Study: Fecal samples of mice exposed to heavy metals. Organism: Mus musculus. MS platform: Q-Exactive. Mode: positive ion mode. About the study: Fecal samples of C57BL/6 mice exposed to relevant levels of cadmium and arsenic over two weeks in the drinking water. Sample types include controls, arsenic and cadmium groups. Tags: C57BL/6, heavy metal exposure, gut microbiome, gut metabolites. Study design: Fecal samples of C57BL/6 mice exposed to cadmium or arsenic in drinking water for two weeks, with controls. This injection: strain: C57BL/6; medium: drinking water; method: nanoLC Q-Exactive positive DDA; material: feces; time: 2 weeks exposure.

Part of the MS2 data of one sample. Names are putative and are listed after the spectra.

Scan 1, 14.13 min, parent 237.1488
# s (above 20% of base peak)
219.139 [C14H19O2+ loss of H2O], 95.086 [C7H11+ loss of C7H10O3], 191.144 [C13H19O+ loss of CH2O2], 109.102 [C8H13+ loss of C6H8O3], 173.133 [C13H17+ loss of CH2O2 + H2O], 81.071 [C6H9+ loss of C8H12O3], 119.086 [C9H11+ loss of C5H10O3], 121.102 [C9H13+ loss of C5H8O3], 237.149 [precursor], 159.117 [C12H15+ loss of C2H6O3], 179.107 [C11H15O2+ loss of C3H6O], 107.086 [C8H11+ loss of C6H10O3], 123.081 [C8H11O+ loss of C6H10O2], 135.117 [C10H15+ loss of C4H6O3], 201.128 [C14H17O+ loss of 2 H2O], 201.164, 177.128 [C12H17O+ loss of C2H4O2], 137.097 [C9H13O+ loss of C5H8O2]
Scan 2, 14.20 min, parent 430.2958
# s (above 20% of base peak)
389.269 [C24H37O4+ loss of C2H3N], 353.248 [C24H33O2+ loss of C2H7NO2]
# m (5-20%)
335.238 [C24H31O+ loss of C2H9NO3], 371.259 [C24H35O3+ loss of C2H5NO], 159.117 [C12H15+], 147.117 [C11H15+]
# w (below 5%)
145.101 [C11H13+], 95.086 [C7H11+]
Scan 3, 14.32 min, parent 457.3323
# s (above 20% of base peak)
95.086 [C7H11+], 173.133 [C13H17+], 187.149 [C14H19+], 189.164 [C14H21+], 201.164 [C15H21+], 191.143 [C13H19O+], 393.316 [C28H41O+ loss of CH2O2 + H2O], 175.149 [C13H19+], 149.133 [C11H17+], 163.149 [C12H19+], 107.086 [C8H11+], 161.133 [C12H17+], 147.117 [C11H15+], 119.086 [C9H11+], 121.102 [C9H13+], 109.102 [C8H13+], 145.102 [C11H13+], 159.117 [C12H15+]
Scan 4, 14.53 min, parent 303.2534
# s (above 20% of base peak)
95.086 [C7H11+], 83.086 [C6H11+], 69.071 [C5H9+], 81.071 [C6H9+], 109.102 [C8H13+ loss of C9H22O4], 97.102 [C7H13+], 135.117 [C10H15+ loss of C7H20O4], 243.114, 133.102 [C10H13+ loss of C7H22O4], 121.102 [C9H13+ loss of C8H22O4], 231.211 [C17H27+ loss of H8O4], 147.117 [C11H15+ loss of C6H20O4], 149.133 [C11H17+ loss of C6H18O4], 107.086 [C8H11+ loss of C9H24O4], 219.138, 93.070 [C7H9+], 161.133 [C12H17+ loss of C5H18O4], 119.086 [C9H11+ loss of C8H24O4]
Scan 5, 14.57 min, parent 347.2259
# s (above 20% of base peak)
81.071 [C6H9+], 95.086 [C7H11+], 109.102 [C8H13+], 93.071 [C7H9+], 173.118 [C9H17O3+ loss of C9H18OS], 107.086 [C8H11+], 67.055 [C5H7+], 155.107 [C9H15O2+ loss of C9H20O2S], 121.102 [C9H13+], 123.081 [C8H11O+], 293.195 [C18H29OS+ loss of 3 H2O], 97.066 [C6H9O+], 157.104, 311.204, 83.086 [C6H11+], 87.027 [C4H7S+], 119.087 [C9H11+], 69.071 [C5H9+]
Scan 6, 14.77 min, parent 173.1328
# s (above 20% of base peak)
109.102 [C8H13+ loss of C5H4], 173.133 [precursor], 67.055 [C5H7+ loss of C8H10], 131.086 [C10H11+ loss of C3H6]
# m (5-20%)
95.086 [C7H11+ loss of C6H6], 155.107, 145.102 [C11H13+ loss of C2H4], 81.071 [C6H9+ loss of C7H8], 127.076, 113.060, 85.066, 119.086 [C9H11+ loss of C4H6], 83.086 [C6H11+ loss of C7H6], 97.065, 127.113, 137.097, 155.072, 91.055 [C7H7+ loss of C6H10]
Scan 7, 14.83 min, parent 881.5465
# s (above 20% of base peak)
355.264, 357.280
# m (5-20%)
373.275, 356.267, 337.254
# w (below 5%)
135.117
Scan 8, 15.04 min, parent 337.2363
# s (above 20% of base peak)
337.235 [precursor]
# m (5-20%)
109.102 [C8H13+], 123.117 [C9H15+], 81.071 [C6H9+], 165.091 [C10H13O2+ loss of C10H20O2], 95.086 [C7H11+], 119.086 [C9H11+], 121.102 [C9H13+], 123.081 [C8H11O+], 107.086 [C8H11+], 69.071 [C5H9+], 171.139, 133.102 [C10H13+], 97.065 [C6H9O+], 125.096 [C8H13O+], 135.080 [C9H11O+], 93.070 [C7H9+], 159.117 [C12H15+ loss of C8H18O4]
Scan 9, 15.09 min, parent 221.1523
# s (above 20% of base peak)
221.153 [precursor], 121.102 [C9H13+ loss of C3H9NaO2], 161.133 [C12H17+ loss of H5NaO2], 161.097, 57.071 [C4H9+ loss of C8H13NaO2], 165.091, 109.102 [C8H13+ loss of C4H9NaO2], 193.159, 107.086 [C8H11+ loss of C4H11NaO2], 203.180
# m (5-20%)
95.086 [C7H11+ loss of C5H11NaO2], 137.097 [C9H13O+ loss of C3H9NaO], 81.071 [C6H9+ loss of C6H13NaO2], 179.107, 203.144, 111.081 [C7H11O+ loss of C5H11NaO], 175.149, 135.117 [C10H15+ loss of C2H7NaO2]
Scan 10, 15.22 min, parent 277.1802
# s (above 20% of base peak)
277.179 [precursor], 149.096 [C10H13O+ loss of C7H12O2], 107.086 [C8H11+ loss of C9H14O3], 121.102 [C9H13+ loss of C8H12O3], 259.170 [C17H23O2+ loss of H2O], 151.112 [C10H15O+ loss of C7H10O2], 93.071 [C7H9+ loss of C10H16O3], 167.107 [C10H15O2+ loss of C7H10O], 81.071 [C6H9+ loss of C11H16O3], 109.102 [C8H13+ loss of C9H12O3], 135.117 [C10H15+ loss of C7H10O3], 241.159, 95.086 [C7H11+ loss of C10H14O3], 163.112 [C11H15O+ loss of C6H10O2]
# m (5-20%)
161.097, 159.117 [C12H15+ loss of C5H10O3], 105.071 [C8H9+ loss of C9H16O3], 149.133 [C11H17+ loss of C6H8O3]
Scan 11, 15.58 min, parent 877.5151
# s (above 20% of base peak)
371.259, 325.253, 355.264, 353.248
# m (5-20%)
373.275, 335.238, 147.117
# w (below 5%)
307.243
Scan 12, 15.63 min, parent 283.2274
# s (above 20% of base peak)
265.217 [C17H29O2+ loss of H2O], 95.086 [C7H11+ loss of C10H20O3], 89.060, 81.071 [C6H9+], 109.102 [C8H13+ loss of C9H18O3], 247.206 [C17H27O+ loss of 2 H2O], 121.102 [C9H13+ loss of C8H18O3], 135.117 [C10H15+ loss of C7H16O3], 147.117 [C11H15+ loss of C6H16O3], 133.102 [C10H13+ loss of C7H18O3], 83.086 [C6H11+], 107.086 [C8H11+ loss of C9H20O3], 133.086, 229.195 [C17H25+ loss of 3 H2O], 69.071 [C5H9+], 93.070 [C7H9+ loss of C10H22O3], 67.055 [C5H7+], 123.117 [C9H15+ loss of C8H16O3]
Scan 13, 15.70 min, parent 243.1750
# s (above 20% of base peak)
189.164 [C14H21+ loss of C3H2O], 95.086 [C7H11+ loss of C10H12O], 179.107, 225.165 [C17H21+ loss of H2O], 109.102 [C8H13+ loss of C9H10O], 119.086 [C9H11+ loss of C8H12O], 133.102 [C10H13+ loss of C7H10O], 81.071 [C6H9+ loss of C11H14O], 165.092, 243.175 [precursor], 83.086 [C6H11+ loss of C11H12O], 97.102 [C7H13+ loss of C10H10O], 123.117 [C9H15+ loss of C8H8O], 69.071 [C5H9+ loss of C12H14O], 207.175, 143.086 [C11H11+ loss of C6H12O], 147.117 [C11H15+ loss of C6H8O], 161.096 [C11H13O+ loss of C6H10]
Scan 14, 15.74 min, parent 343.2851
# s (above 20% of base peak)
81.071 [C6H9+], 95.086 [C7H11+], 137.133 [C10H17+], 109.102 [C8H13+], 123.117 [C9H15+], 83.086 [C6H11+], 307.265 [C20H35O2+ loss of 2 H2O], 149.133 [C11H17+ loss of C9H22O4], 69.071 [C5H9+], 121.102 [C9H13+], 135.117 [C10H15+], 97.102 [C7H13+], 111.081 [C7H11O+], 67.055 [C5H7+], 107.086 [C8H11+], 95.017, 123.081, 289.253 [C20H33O+ loss of 3 H2O]
Scan 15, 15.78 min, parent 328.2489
# s (above 20% of base peak)
81.071 [C6H9+], 95.086 [C7H11+], 109.065 [C7H9O+], 98.985, 147.117 [C11H15+ loss of C7H19NO4], 93.071 [C7H9+], 105.070 [C8H9+], 109.102 [C8H13+], 119.086 [C9H11+], 107.086 [C8H11+], 121.102 [C9H13+], 67.055 [C5H7+], 133.101 [C10H13+ loss of C8H21NO4], 69.071 [C5H9+], 123.081 [C8H11O+], 161.133 [C12H17+ loss of C6H17NO4], 275.201 [C18H27O2+ loss of 2 H2O + NH3], 91.055 [C7H7+]
Scan 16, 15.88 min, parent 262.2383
# s (above 20% of base peak)
191.180 [C14H23+ loss of H9NO3], 209.191 [C14H25O+ loss of 2 H2O + NH3], 109.102 [C8H13+ loss of C6H19NO3], 121.102 [C9H13+ loss of C5H19NO3], 69.071 [C5H9+ loss of C9H23NO3], 95.086 [C7H11+ loss of C7H21NO3], 135.117 [C10H15+ loss of C4H17NO3], 83.086 [C6H11+ loss of C8H21NO3], 81.071 [C6H9+ loss of C8H23NO3], 57.071 [C4H9+]
# m (5-20%)
71.086 [C5H11+ loss of C9H21NO3], 97.065 [C6H9O+ loss of C8H23NO2], 125.096 [C8H13O+ loss of C6H19NO2], 85.102 [C6H13+ loss of C8H19NO3], 149.133 [C11H17+ loss of C3H15NO3], 153.128, 111.081 [C7H11O+ loss of C7H21NO2], 97.102 [C7H13+ loss of C7H19NO3]
Scan 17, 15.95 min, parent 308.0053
# s (above 20% of base peak)
308.006 [precursor], 262.000 [C12H8NO2S2+ loss of CH2O2], 216.012 [C11H6NO2S+ loss of C2H4O2S]
# m (5-20%)
275.026 [C13H9NO4S+•], 229.020 [C12H7NO2S+•], 204.012 [C10H6NO2S+ loss of C3H4O2S]
# w (below 5%)
81.071, 121.102, 109.102, 274.018 [C13H8NO4S+ loss of H2S], 230.028 [C12H8NO2S+ loss of CH2O2S], 246.022 [C12H8NO3S+ loss of CH2OS], 289.181, 111.044
Scan 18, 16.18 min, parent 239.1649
# s (above 20% of base peak)
121.102 [C9H13+ loss of C5H10O3], 81.071 [C6H9+ loss of C8H14O3], 95.086 [C7H11+ loss of C7H12O3], 221.191, 203.180, 135.117 [C10H15+ loss of C4H8O3], 123.117
# m (5-20%)
109.102 [C8H13+ loss of C6H10O3], 107.086 [C8H11+ loss of C6H12O3], 67.055 [C5H7+ loss of C9H16O3], 99.081 [C6H11O+ loss of C8H12O2], 93.071 [C7H9+ loss of C7H14O3], 83.086 [C6H11+ loss of C8H12O3], 97.102, 147.117, 161.133, 79.055 [C6H7+ loss of C8H16O3], 125.097 [C8H13O+ loss of C6H10O2]
Scan 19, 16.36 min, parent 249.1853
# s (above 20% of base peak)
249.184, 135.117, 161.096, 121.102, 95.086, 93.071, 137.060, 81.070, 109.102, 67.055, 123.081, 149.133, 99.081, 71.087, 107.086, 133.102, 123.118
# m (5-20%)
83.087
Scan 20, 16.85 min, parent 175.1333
# s (above 20% of base peak)
97.102 [C7H13+ loss of C2H6O3], 111.117 [C8H15+ loss of CH2O2 + H2O], 69.071 [C5H9+ loss of C4H10O3], 139.112 [C9H15O+ loss of 2 H2O]
# m (5-20%)
97.065, 121.102 [C9H13+ loss of 3 H2O], 55.055 [C4H7+ loss of C5H12O3], 157.123 [C9H17O2+ loss of H2O]

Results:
1 (237.1488): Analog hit: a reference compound | CC1=C(CCC(C)CC(=O)O)C2(C)CCCC(C)(C)C2C(=O)C1 | [M+H]+ | delta -84.0939 | -C6H12. Ion C14H21O3+, neutral C14H20O3. The scaffold is a hypothesis.
2 (430.2958): Ion formula probably C26H40NO4+. This ion alone may not settle the call.
3 (457.3323): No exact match. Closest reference: Asiatic Acid, CC1CCC2(C(=O)O)CCC3(C)C(=CCC4C5(C)CC(O)C(O)C(C)(CO)C5CCC43C)C2C1C ([M+H-H2O]+ 471.3469), shifted by -14.0157 (-CH2). That gives C29H45O4+. The scaffold is a hypothesis.
4 (303.2534): C17H35O4+; most likely C17H34O4 as [M+H]+. No structure assigned.
5 (347.2259): Ion C18H35O4S+; neutral C18H34O4S, RDBE 2; structure open.
6 (173.1328): Composition C13H17+; not identified further.
7 (881.5465): No confident match or formula.
8 (337.2363): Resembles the [M+H-H2O]+ spectrum of FA 18:3;O2 (m/z 293.2111); the precursor differs by +C2H4O. Ion formula C20H33O4+. The formula is firmer than the structure.
9 (221.1523): Composition C12H22NaO2+; not identified further.
10 (277.1802): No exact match. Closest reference: Nootkatone, C=C(C)C1CCC2=CC(=O)CC(C)C2(C)C1 ([M+H]+ 219.1743), shifted by +58.0055 (+C2H2O2). Formula C17H24O3, [M+H]+. Treat the relationship as a lead only.
11 (877.5151): Not annotated.
12 (283.2274): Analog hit: 8-hydroxy-8-(3-octyloxiran-2-yl)octanoic acid | CCCCCCCCC1OC1C(O)CCCCCCC(=O)O | [M+H-H2O]+ | delta -14.0157 | -CH2. That gives C17H31O3+. The link is tentative.
13 (243.1750): Composition C17H23O+; not identified further.
14 (343.2851): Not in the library, but it fragments like FA 18:1;O2 offset by +28.0313 = +C2H4. That gives C20H38O4 ([M+H]+). Treat the relationship as a lead only.
15 (328.2489): C18H34NO4+; most likely C18H30O4 as [M+NH4]+. No structure assigned.
16 (262.2383): C14H32NO3+; most likely C14H28O3 as [M+NH4]+. No structure assigned. Likely class: Fatty Acyls.
17 (308.0053): C13H10NO4S2+; most likely C13H9NO4S2 as [M+H]+. No structure assigned.
18 (239.1649): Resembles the [M+H]+ spectrum of FA 12:3 (m/z 195.1380); the precursor differs by +C2H4O. So [M+H]+ of C14H22O3. The formula is firmer than the structure.
19 (249.1853): No confident match or formula.
20 (175.1333): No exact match. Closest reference: Azelaic acid, O=C(O)CCCCCCCC(=O)O ([M+H]+ 189.1121), shifted by -13.9793 (+H2 -O). So [M+H]+ of C9H18O3. Treat the relationship as a lead only.
